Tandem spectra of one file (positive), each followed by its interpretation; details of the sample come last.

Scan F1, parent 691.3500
70.0656/100 = C4H8N+
86.0966/65 = C5H12N+
186.0875/53 = C7H12N3O3+
72.0811/53 = C4H10N+
120.0806/45 = C8H10N+
129.1024/37
114.0552/36 = C5H8NO2+
84.0810/33 = C5H10N+
75.0556/32 = C2H7N2O+
175.1199/30 = C6H15N4O2+
101.0712/27 = C4H9N2O+
691.3558/24 = C30H47N10O9+ (precursor)
84.0446/23 = C4H6NO+
171.0768/22 = C7H11N2O3+
110.0713/21 = C5H8N3+
188.1032/13 = C7H14N3O3+
158.0930/12 = C6H12N3O2+
212.1040/12 = C9H14N3O3+
155.0820/12 = C7H11N2O2+
129.0659/11 = C5H9N2O2+
299.1353/10 = C12H19N4O5+
201.1229/10 = C9H17N2O3+
191.1172/9 = C11H15N2O+
102.0553/8 = C4H8NO2+
60.0449/8 = C2H6NO+
74.0604/8 = C3H8NO+
115.0867/7 = C5H11N2O+
341.1085/7
147.0763/7 = C5H11N2O3+
185.0919/7 = C8H13N2O3+
86.0603/7 = C4H8NO+
190.0982/7 = C10H12N3O+
287.0997/7
245.1330/7 = C19H17+
136.0763/7 = C8H10NO+
173.1291/7 = C8H17N2O2+
Interpretation: C30H47N10O9+; most likely C30H46N10O9 as [M+H]+. No structure assigned. Likely class: Polypeptides. Confidence 0.92. Retention 142 s.
Chance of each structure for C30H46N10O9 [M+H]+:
  CC(=O)NC(C)C(=O)NCC(=O)NC(CCC(N)=O)C(=O)NC(C)C(=O)NC(Cc1ccccc1)C(=O)NC(CCCNC(=N)N)C(=O)O (in silico): 0.22
  not listed: 0.78

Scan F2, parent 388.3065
85.0287/100 = C4H5O2+
388.3062/47 = C21H42NO5+ (precursor)
60.0813/7 = C3H10N+
86.0968/6 = C5H12N+
145.0491/5 = C6H9O4+
84.0811/5 = C5H10N+
110.0721/5
380.2099/4
72.0812/4
320.9290/3
84.0447/3
114.1097/3
110.0551/3
73.0106/3
168.1054/3
84.9237/3
100.0030/3
58.8945/2
59.9693/2
Interpretation: Level 3: CAR 14:0;O | C21H41NO5 | [M+H]+. Retention 316 s.

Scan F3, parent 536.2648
148.0040/100
411.2510/43 = C24H36NaO4+
86.0966/12
536.2662/10 = C26H43NNaO7S+ (precursor)
518.2559/8 = C26H41NNaO6S+ (H2O lost)
72.0811/7
70.0655/7
393.2409/6
412.2540/6
129.1022/3
120.0810/3
84.0810/3
500.2444/2
110.0715/2
519.2581/1
84.0445/1
149.0072/1
375.2314/1
102.0551/1
Interpretation: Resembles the [M+Na]+ spectrum of Taurodeoxycholic acid (CC(CCC(=O)NCCS(=O)(=O)O)C1CCC2C3CCC4CC(O)CCC4(C)C3CC(O)C12C, m/z 522.2860); the precursor differs by +O -H2. 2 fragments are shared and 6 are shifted. So [M+Na]+ of C26H43NO7S. The scaffold is a hypothesis. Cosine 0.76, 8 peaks. Retention 231 s.

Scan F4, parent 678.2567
86.0965/100 = C5H12N+
70.0654/67 = C4H8N+
72.0810/41 = C4H10N+
120.0808/33 = C8H10N+
129.1023/17
84.0809/17 = C5H10N+
102.0551/17 = C4H8NO2+
136.0758/14 = C8H10NO+
678.2552/14 = C32H41N5NaO8S+ (precursor)
110.0713/13 = C5H8N3+
84.0445/13 = C4H6NO+
531.1896/12
146.0629/10 = C6H12NOS+
56.0499/6 = C3H6N+
231.1124/5 = C13H15N2O2+
434.1353/5
71.0688/4
174.0573/4
271.0740/4
201.1236/4
116.0707/4
619.7064/4
132.1016/4
87.0997/4
101.0710/4
589.2368/4
104.0528/3
187.1436/3
183.1488/3
197.1295/3
169.1341/3
121.0845/3
74.0603/3
140.9817/3
Interpretation: C32H41N5NaO8S+; most likely C32H41N5O8S as [M+Na]+. No structure assigned. Likely class: Carboxylic acids and derivatives. This ion alone may not settle the call. Confidence 0.90. Retention 229 s.

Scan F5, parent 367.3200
367.3214/100 = C23H43O3+ (precursor)
69.0703/42 = C5H9+
95.0856/41 = C7H11+
81.0701/37 = C6H9+
83.0857/34 = C6H11+
67.0547/24 = C5H7+
97.1012/24 = C7H13+
109.1015/21 = C8H13+
55.0548/15 = C4H7+
57.0705/14 = C4H9+
71.0857/10 = C5H11+
121.1013/10 = C9H13+
123.1168/9 = C9H15+
135.1168/9 = C10H15+
57.0339/8 = C3H5O+
107.0856/8 = C8H11+
93.0700/8 = C7H9+
149.1323/4 = C11H17+
111.1168/4 = C8H15+
97.0652/3 = C6H9O+
85.1014/3 = C6H13+
79.0546/2 = C6H7+
188.8575/2
351.2939/2
147.9799/2
64.9325/1
Interpretation: Composition C23H43O3+; not identified further. Likely class: Glycerolipids. Confidence 1.00. Retention 418 s.

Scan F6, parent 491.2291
86.0966/100 = C5H12N+
104.0529/84 = C4H10NS+
204.0982/51 = C7H14N3O4+
72.0811/46 = C4H10N+
147.0766/43 = C5H11N2O3+
187.0715/36 = C7H11N2O4+
130.0501/33 = C5H8NO3+
129.1022/30
101.0712/30 = C4H9N2O+
84.0445/28 = C4H6NO+
187.1442/23 = C9H19N2O2+
197.1284/22 = C10H17N2O2+
70.0655/21 = C4H8N+
170.0447/20 = C7H8NO4+
56.0500/19 = C3H6N+
215.1393/19 = C10H19N2O3+
74.0603/18 = C3H8NO+
102.0551/18 = C4H8NO2+
259.0920/17 = C10H15N2O6+
84.0810/16 = C5H10N+
201.1237/14 = C9H17N2O3+
230.1130/13 = C9H16N3O4+
231.0971/13 = C9H15N2O5+
129.0660/13 = C5H9N2O2+
242.1141/11 = C10H16N3O4+
120.0656/10 = C4H10NO3+
113.0711/10 = C5H9N2O+
491.2295/9 = C19H35N6O7S+ (precursor)
335.1382/9 = C12H23N4O5S+
229.1192/9
187.1080/8 = C8H15N2O3+
157.1343/8 = C8H17N2O+
203.1030/8 = C8H15N2O4+
157.0976/7 = C7H13N2O2+
213.0866/7 = C9H13N2O4+
189.0694/7
Interpretation: C19H35N6O7S+; most likely C19H34N6O7S as [M+H]+. No structure assigned. Likely class: Polypeptides. Confidence 0.91. Retention 37 s.
Chance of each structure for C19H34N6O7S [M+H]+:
  CSCCC(NC(=O)CNC(=O)C(N)C(C)C)C(=O)NCC(=O)NC(CCC(N)=O)C(=O)O: 0.12
  CSCCC(NC(=O)C(NC(=O)CN)C(C)C)C(=O)NCC(=O)NC(CCC(N)=O)C(=O)O (in silico): 0.07
  not listed: 0.81

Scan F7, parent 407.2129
173.1286/100 = C8H17N2O2+
189.0871/44 = C7H13N2O4+
86.0965/36 = C5H12N+
207.0978/35 = C7H15N2O5+
201.1236/28 = C9H17N2O3+
171.0765/22 = C7H11N2O3+
120.0655/22 = C4H10NO3+
60.0448/18 = C2H6NO+
70.0655/16 = C4H8N+
87.0554/13 = C3H7N2O+
129.1021/12
84.0809/12 = C5H10N+
130.0499/11 = C5H8NO3+
110.0713/10 = C5H8N3+
72.0811/9 = C4H10N+
84.0445/8 = C4H6NO+
102.0551/8 = C4H8NO2+
116.0707/7 = C5H10NO2+
104.0530/6
131.0817/6 = C5H11N2O2+
136.0758/6 = C8H10NO+
288.1555/6 = C12H22N3O5+
174.1328/5
128.1068/5 = C7H14NO+
150.0584/5
362.1728/4
371.1923/4 = C16H27N4O6+ (2 H2O lost)
74.0603/4 = C3H8NO+
176.0705/4
213.1235/4
120.0809/3
363.1683/3
303.0995/3
56.0500/3
389.2038/3
127.0325/3
Interpretation: C16H31N4O8+; most likely C16H30N4O8 as [M+H]+. No structure assigned. Likely class: Polypeptides. Confidence 0.95. Retention 32 s.
Chance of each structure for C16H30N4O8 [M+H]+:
  CC(C)CC(NC(=O)C(N)CO)C(=O)NC(CO)C(=O)NC(C(=O)O)C(C)O (in silico): 0.12
  not listed: 0.88

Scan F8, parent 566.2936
124.0871/100 = C6H10N3+
70.0655/66 = C4H8N+
227.1143/42 = C9H15N4O3+
86.0964/26 = C5H12N+
566.2923/26 = C25H40N7O8+ (precursor)
129.1024/20
84.0446/19 = C4H6NO+
110.0713/12 = C5H8N3+
183.1499/11 = C10H19N2O+
72.0813/9 = C4H10N+
281.1231/8 = C11H21O8+
120.0812/7 = C8H10N+
263.1147/7 = C12H15N4O3+
101.0708/6 = C4H9N2O+
84.0811/6 = C5H10N+
74.0605/6 = C3H8NO+
487.9370/5
418.8686/5
406.4555/5
155.0811/5 = C7H11N2O2+
151.9749/5
201.1666/5
Interpretation: C25H40N7O8+; most likely C25H39N7O8 as [M+H]+. No structure assigned. Likely class: Polypeptides. Confidence 0.97. Retention 117 s.

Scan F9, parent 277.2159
277.2162/100 = C18H29O2+ (precursor)
93.0699/44 = C7H9+
107.0856/35 = C8H11+
135.1169/31 = C10H15+
81.0702/29 = C6H9+
79.0544/25 = C6H7+
67.0546/25 = C5H7+
149.1328/22 = C11H17+
121.1014/21 = C9H13+
95.0856/19 = C7H11+
109.1012/18 = C8H13+
133.1012/15 = C10H13+
105.0701/15 = C8H9+
259.2057/14 = C18H27O+ (H2O lost)
119.0858/9 = C9H11+
147.1169/9 = C11H15+
163.1119/8
70.0655/8
71.0858/8 = C5H11+
161.1327/8 = C12H17+
97.0649/7 = C6H9O+
145.1018/7 = C11H13+
151.1119/7 = C10H15O+
69.0702/7 = C5H9+
55.0548/7 = C4H7+
99.0805/7 = C6H11O+
163.1478/7 = C12H19+
91.0545/7 = C7H7+
84.0809/7
185.1326/6
83.0858/5 = C6H11+
235.1689/5
86.0968/5
110.0714/5
171.1175/5
111.0810/5 = C7H11O+
Interpretation: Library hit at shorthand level: FA 18:4 | C18H28O2 | [M+H]+. Class: fatty acid. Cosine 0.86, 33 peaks. Retention 264 s.

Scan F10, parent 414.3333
84.0810/100 = C5H10N+
414.3333/64 = C22H44N3O4+ (precursor)
129.1024/62
130.0864/61 = C6H12NO2+
147.1129/55 = C6H15N2O2+
204.1345/13 = C8H18N3O3+
86.0967/13 = C5H12N+
72.0811/9 = C4H10N+
95.0856/8 = C7H11+
70.0654/8 = C4H8N+
186.1237/7 = C8H16N3O2+
159.1173/6 = C12H15+
211.2063/4
110.0716/4
187.1086/3
56.0500/3
123.1171/3
81.0702/2
105.0703/2
57.0701/2
395.3689/2
97.1012/2
278.0667/2
141.1031/2
69.0705/2
240.2323/2
402.0834/2
133.1015/2
220.7427/2
187.9654/2
64.0608/2
310.6932/2
317.9196/2
147.0199/2
Interpretation: C22H44N3O4+; most likely C22H43N3O4 as [M+H]+. No structure assigned. Likely class: Carboxylic acids and derivatives. Confidence 0.95. Retention 317 s.
Chance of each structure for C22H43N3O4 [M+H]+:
  CCCCCCCCCCCCCC(=O)NCC(=O)NC(CCCCN)C(=O)O (in silico): 0.22
  not listed: 0.78

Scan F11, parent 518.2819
84.0809/100 = C5H10N+
129.1023/89
86.0966/67 = C5H12N+
70.0654/36 = C4H8N+
72.0811/34 = C4H10N+
84.0445/22 = C4H6NO+
215.1387/17 = C10H19N2O3+
147.1128/16 = C6H15N2O2+
102.0549/16 = C4H8NO2+
148.0609/14 = C5H10NO4+
518.2877/14 = C22H40N5O9+ (precursor)
173.0930/9 = C7H13N2O3+
185.1655/8 = C10H21N2O+
130.0865/7 = C6H12NO2+
201.0869/7 = C8H13N2O4+
186.1250/7
110.0711/7 = C5H8N3+
87.0554/7 = C3H7N2O+
101.1073/6 = C5H13N2+
143.1180/6 = C7H15N2O+
240.1350/6 = C11H18N3O3+
195.0767/6 = C9H11N2O3+
101.0713/5 = C4H9N2O+
74.0603/5 = C3H8NO+
272.1597/5 = C12H22N3O4+
159.1135/5 = C7H15N2O2+
159.0768/5 = C6H11N2O3+
133.0607/5 = C4H9N2O3+
187.1448/4 = C9H19N2O2+
162.9043/4
197.1287/4 = C10H17N2O2+
243.1347/4 = C11H19N2O4+
115.0508/4 = C4H7N2O2+
213.1594/4 = C11H21N2O2+
201.1239/4 = C9H17N2O3+
287.1380/4
Interpretation: C22H40N5O9+; most likely C22H39N5O9 as [M+H]+. No structure assigned. Likely class: Polypeptides. Confidence 0.93. Retention 52 s.
Chance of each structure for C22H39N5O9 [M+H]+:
  CC(C)CC(NC(=O)C(CCC(=O)O)NC(=O)C(CCC(=O)O)NC(=O)C(N)CCCCN)C(=O)O (in silico): 0.17
  CCC(C)C(NC(=O)C(CCC(=O)O)NC(=O)C(CCC(=O)O)NC(=O)C(N)CCCCN)C(=O)O (in silico): 0.05
  not listed: 0.78

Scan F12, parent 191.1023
74.0603/100 = C3H8NO+
84.0809/59 = C5H10N+
84.0445/56 = C4H6NO+
110.0714/43
156.0770/35
72.0811/23 = C4H10N+
70.0655/20 = C4H8N+
104.0707/19 = C4H10NO2+ (C3H5NO2 lost)
60.0448/17 = C2H6NO+
56.0500/13 = C3H6N+
86.0966/11 = C5H12N+
120.0657/11 = C4H10NO3+ (C3H5NO lost)
85.0843/11
102.0914/10 = C5H12NO+ (C2H3NO3 lost)
73.0844/10
127.0950/8
131.0898/8
186.9679/8
83.0606/7 = C4H7N2+
90.0552/7 = C3H8NO2+
87.0553/6 = C3H7N2O+
130.0860/6 = C6H12NO2+ (CH3NO2 lost)
88.0394/6 = C3H6NO2+
119.0897/6
110.0236/6 = C5H4NO2+ (C2H11NO2 lost)
173.0924/5 = C7H13N2O3+ (H2O lost)
129.1022/5
56.9652/5
118.0865/5 = C5H12NO2+ (C2H3NO2 lost)
102.0551/5 = C4H8NO2+ (C3H7NO2 lost)
60.0811/4 = C3H10N+
88.0216/4
191.1026/4 = C7H15N2O4+ (precursor)
143.0817/4
157.0803/4
128.0708/4
Interpretation: C7H15N2O4+; most likely C7H14N2O4 as [M+H]+. No structure assigned. Confidence 0.99. Retention 20 s.

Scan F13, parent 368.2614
368.2619/100 = C21H38NO2S+ (precursor)
95.0856/60 = C7H11+
81.0701/55 = C6H9+
109.1012/37 = C8H13+
67.0546/37 = C5H7+
264.2691/26 = C18H34N+
93.0702/23 = C7H9+
69.0704/21 = C5H9+
87.0265/19 = C4H7S+
55.0548/17 = C4H7+
121.1015/17 = C9H13+
135.1167/10 = C10H15+
76.0218/10 = C2H6NS+
107.0856/10 = C8H11+
133.1015/10 = C10H13+
79.0545/10 = C6H7+
322.2572/9 = C20H36NS+ (CH2O2 lost)
83.0858/9 = C6H11+
106.0499/7
351.2355/7 = C21H35O2S+ (NH3 lost)
101.0420/6 = C5H9S+
105.0703/6 = C8H9+
123.1169/6 = C9H15+
86.9901/6 = C3H3OS+
84.0806/5 = C5H10N+
113.0428/5 = C6H9S+
91.0545/5 = C7H7+
151.1477/5 = C11H19+
58.9954/5 = C2H3S+
92.8951/5
56.0501/5 = C3H6N+
163.1490/5 = C12H19+
114.8959/5
161.1338/4
119.0862/4 = C9H11+
120.0984/4
Interpretation: C21H38NO2S+; most likely C21H37NO2S as [M+H]+. No structure assigned. Likely class: Carboxylic acids and derivatives. Confidence 0.78. Retention 406 s.
Chance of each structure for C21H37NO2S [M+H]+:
  CCCCCC=CCC=CCCCCCCCC1NC(C(=O)O)CS1 (in silico): 0.22
  not listed: 0.78

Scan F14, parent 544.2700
544.2687/100 = C28H43NNaO6S+ (precursor)
86.0965/35 = C5H12N+
70.0655/24 = C4H8N+
110.0713/9
72.0810/9 = C4H10N+
129.1023/9
84.0810/9 = C5H10N+
120.0810/8 = C8H10N+
84.0446/6 = C4H6NO+
415.1650/2
244.7244/2
74.0607/2 = C3H8NO+
101.0712/2
102.0553/2 = C4H8NO2+
65.9260/1
60.9285/1
Interpretation: Composition C28H43NNaO6S+; not identified further. This ion alone may not settle the call. Confidence 0.92. Retention 282 s.

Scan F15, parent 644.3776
341.3059/100 = C21H41O3+
188.0917/50 = C8H14NO4+
86.0965/46 = C5H12N+
122.0602/36 = C7H8NO+
140.0705/26 = C7H10NO2+
152.0710/18 = C8H10NO2+
220.0369/17 = C7H11NO5P+
560.3323/16
542.3277/16
72.0811/15 = C4H10N+
342.3083/7
106.0651/7 = C7H8N+
71.0858/7 = C5H11+
170.0814/6 = C8H12NO3+
249.1598/5
136.0753/5 = C8H10NO+
81.0701/5 = C6H9+
104.1067/5 = C5H14NO+
109.1013/4
95.0859/4
Interpretation: C29H59NO12P+; most likely C29H58NO12P as [M+H]+. No structure assigned. Likely class: Glycerophospholipids. Confidence 0.91. Retention 398 s.
Chance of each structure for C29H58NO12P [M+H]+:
  CCCCCCCCCCCCCCCCCC(=O)OCC(O)COP(=O)(O)OCCNCC1(O)OCC(O)C(O)C1O: 0.19
  CCCCCCCCCCCCCCCCCC(=O)OC(CO)COP(=O)(O)OCCNCC1(O)OCC(O)C(O)C1O: 0.15
  not listed: 0.66

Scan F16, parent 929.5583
433.2330/100
476.2754/84 = C21H44NNaO7P+
313.2738/31
415.2224/31
120.9664/13
195.0030/9
434.2349/9
477.2795/8
145.9980/5 = C2H6NNaO3P+
176.9920/4 = C3H7NaO5P+
164.0085/4 = C2H8NNaO4P+
353.2667/4 = C19H38NaO4+
314.2760/2
86.0967/2
520.1370/1
335.2547/1
104.1070/1
423.2279/1
Interpretation: Composition C42H88N2NaO14P2+; not identified further. Likely class: Glycerophospholipids. Confidence 0.96. Retention 372 s.

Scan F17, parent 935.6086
327.2895/100 = C20H39O3+
62.0604/29 = C2H8NO+
468.3080/23 = C22H47NO7P+
450.2982/22 = C22H45NO6P+
328.2927/12
296.2950/4 = C19H38NO+
216.0633/3
104.1072/3
797.7710/3
135.0881/3
464.4385/3
86.0965/3
513.9800/3
81.0702/3
95.0856/3
447.3516/3
128.0011/2
64.0307/2
Interpretation: Composition C44H93N2O14P2+; not identified further. Likely class: Glycerophospholipids. Confidence 0.96. Retention 391 s.

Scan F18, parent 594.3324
86.0965/100 = C5H12N+
316.1690/27
203.0849/17
175.0900/16 = C7H15N2OS+
199.1807/8 = C11H23N2O+
70.0655/8 = C4H8N+
279.1697/6 = C15H23N2O3+
72.0811/6 = C4H10N+
120.0808/5 = C8H10N+
271.1474/5
227.1755/4 = C12H23N2O2+
158.0634/3
166.0862/3
129.1022/2
84.0810/2
87.0996/2
110.0714/2
317.1728/2
136.0758/2
84.0445/2
280.1732/1
429.2521/1
130.0681/1
159.0917/1
72.0446/1
Interpretation: Composition C29H48N5O6S+; not identified further. Confidence 0.99. Retention 235 s.

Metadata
Source: Mus musculus
MS platform: Q Exactive
Method: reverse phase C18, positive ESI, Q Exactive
Extract: methanol-water (1:1)
Dataset: ABX 3D Mouse Plates 1-16
